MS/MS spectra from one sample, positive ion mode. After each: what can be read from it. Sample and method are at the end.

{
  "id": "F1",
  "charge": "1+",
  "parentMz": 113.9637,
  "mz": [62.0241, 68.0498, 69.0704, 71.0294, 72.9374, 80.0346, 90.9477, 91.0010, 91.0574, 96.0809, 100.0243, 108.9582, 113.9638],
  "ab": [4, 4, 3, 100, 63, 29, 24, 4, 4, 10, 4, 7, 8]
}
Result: No annotation. It comes off at 176 s.

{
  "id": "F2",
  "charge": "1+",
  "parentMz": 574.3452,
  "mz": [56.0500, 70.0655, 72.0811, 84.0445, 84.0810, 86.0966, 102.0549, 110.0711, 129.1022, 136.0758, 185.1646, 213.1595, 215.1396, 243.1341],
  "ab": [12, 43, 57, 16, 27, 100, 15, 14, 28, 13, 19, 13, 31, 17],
  "label": ["C3H6N+", "C4H8N+", "C4H10N+", "C4H6NO+", "C5H10N+", "C5H12N+", "C4H8NO2+", "C5H8N3+", "C6H13N2O+", "C8H10NO+", "C10H21N2O+", "C11H21N2O2+", "C10H19N2O3+", "C11H19N2O4+"]
}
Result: Likely formula C26H47N5O9 ([M+H]+, ion C26H48N5O9+). Estimated probability 0.97. It comes off at 168 s.

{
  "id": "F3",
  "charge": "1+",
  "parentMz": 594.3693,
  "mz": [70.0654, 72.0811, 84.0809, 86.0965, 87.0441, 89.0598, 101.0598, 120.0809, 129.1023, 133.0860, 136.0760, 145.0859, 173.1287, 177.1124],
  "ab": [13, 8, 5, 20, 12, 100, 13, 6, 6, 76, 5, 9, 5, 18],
  "label": ["", "", "", "", "C4H7O2+", "C4H9O2+", "C5H9O2+", "", "", "C6H13O3+", "", "C7H13O3+", "", "C8H17O4+"]
}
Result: Likely formula C25H52O14 ([M+NH4]+, ion C25H56NO14+). Class: Glycerolipids. Estimated probability 0.94. It comes off at 172 s.
Possible structures for C25H52O14 [M+NH4]+ (probability): OCCOCCOCCOCCOCCOCCOCC(O)COCCOCCOCCOCCOCCO (in silico): 0.07; OCCOCCOCCOCCOCCOCCOCCOCCOCCOCCOCCOCC(O)CO (in silico): 0.05; COC(O)COCCOCCOCCOCCOCCOCCOCCOCCOCCOCCOCCO: 0.04; OCCOCCOCCOCCOCCOCCOCCOCC(O)COCCOCCOCCOCCO (in silico): 0.03; other: 0.81

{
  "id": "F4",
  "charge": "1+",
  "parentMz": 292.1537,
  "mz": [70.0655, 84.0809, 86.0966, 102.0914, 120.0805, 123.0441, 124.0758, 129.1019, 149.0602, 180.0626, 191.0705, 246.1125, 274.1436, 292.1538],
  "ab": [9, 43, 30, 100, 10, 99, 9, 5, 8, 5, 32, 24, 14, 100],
  "label": ["C4H8N+", "C5H10N+", "C5H12N+", "C5H12NO+", "C8H10N+", "C7H7O2+", "C7H10NO+", "", "C9H9O2+", "", "C11H11O3+", "C14H16NO3+ (C2H6O lost)", "C16H20NO3+ (H2O lost)", "C16H22NO4+ precursor"]
}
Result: Ion formula C16H22NO4+; adduct and structure open. Estimated probability 0.99. It comes off at 175 s.

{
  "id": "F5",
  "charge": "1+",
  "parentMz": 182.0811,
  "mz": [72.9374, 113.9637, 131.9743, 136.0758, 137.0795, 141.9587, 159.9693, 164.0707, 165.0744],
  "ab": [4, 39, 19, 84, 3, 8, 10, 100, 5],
  "label": ["", "", "", "C8H10NO+ (CH2O2 lost)", "", "", "", "C9H10NO2+ (H2O lost)", ""]
}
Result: Likely formula C9H11NO3 ([M+H]+, ion C9H12NO3+). Estimated probability 0.90. It comes off at 170 s.

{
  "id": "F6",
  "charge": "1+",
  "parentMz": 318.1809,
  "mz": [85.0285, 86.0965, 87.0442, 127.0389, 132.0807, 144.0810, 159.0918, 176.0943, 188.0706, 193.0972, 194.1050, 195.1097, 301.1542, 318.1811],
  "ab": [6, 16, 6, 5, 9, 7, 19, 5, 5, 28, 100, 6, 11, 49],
  "label": ["C4H5O2+", "C5H12N+", "C4H7O2+", "C6H7O3+", "C9H10N+", "C10H10N+", "C10H11N2+", "", "C11H10NO2+", "C10H13N2O2+", "C10H14N2O2+•", "", "C17H21N2O3+ (NH3 lost)", "C17H24N3O3+ precursor"]
}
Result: Ion formula probably C17H24N3O3+. Estimated probability 0.82. It comes off at 170 s.

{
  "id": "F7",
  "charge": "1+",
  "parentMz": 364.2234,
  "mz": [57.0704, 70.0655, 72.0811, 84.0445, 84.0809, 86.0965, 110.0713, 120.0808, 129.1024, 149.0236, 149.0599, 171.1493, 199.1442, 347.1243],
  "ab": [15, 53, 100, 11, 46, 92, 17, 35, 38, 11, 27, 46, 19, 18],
  "label": ["C4H9+", "C4H8N+", "C4H10N+", "C4H6NO+", "C5H10N+", "C5H12N+", "C5H8N3+", "C8H10N+", "C6H13N2O+", "C8H5O3+", "C9H9O2+", "C9H19N2O+", "C10H19N2O2+", ""]
}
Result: Likely formula C19H29N3O4 ([M+H]+, ion C19H30N3O4+). Class: Polypeptides. Estimated probability 0.95. It comes off at 168 s.
Possible structures for C19H29N3O4 [M+H]+ (probability): Val-Val-Phe, CC(C)C(N)C(=O)NC(C(=O)NC(Cc1ccccc1)C(=O)O)C(C)C: 0.18; other: 0.82

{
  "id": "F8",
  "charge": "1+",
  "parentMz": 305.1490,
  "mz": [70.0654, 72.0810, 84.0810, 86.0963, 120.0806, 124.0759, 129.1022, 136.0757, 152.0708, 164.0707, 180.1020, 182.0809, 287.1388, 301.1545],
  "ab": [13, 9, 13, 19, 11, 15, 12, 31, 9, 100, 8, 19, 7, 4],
  "label": ["C4H8N+", "C4H10N+", "C5H10N+", "C5H12N+", "C8H10N+", "C7H10NO+", "C6H13N2O+", "C8H10NO+", "C8H10NO2+", "C9H10NO2+", "C10H14NO2+", "C9H12NO3+", "C16H19N2O3+ (H2O lost)", ""]
}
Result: Ion formula probably C16H21N2O4+. Estimated probability 0.53. It comes off at 177 s.

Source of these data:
Organism or sample type: Homo sapiens
MS platform: Q Exactive
Study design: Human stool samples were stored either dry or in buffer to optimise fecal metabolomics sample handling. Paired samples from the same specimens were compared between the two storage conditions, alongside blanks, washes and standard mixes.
Preparation in this study: Fecal samples (200 mg in 1 ml) extracted and analysed by C18 reversed-phase UHPLC on a Thermo Q Exactive in positive mode.
Treatment: stored in buffer
Method: C18 RP UHPLC positive, Q Exactive
Material: stool
Title: Neurogerm Core buffer-stored samples.
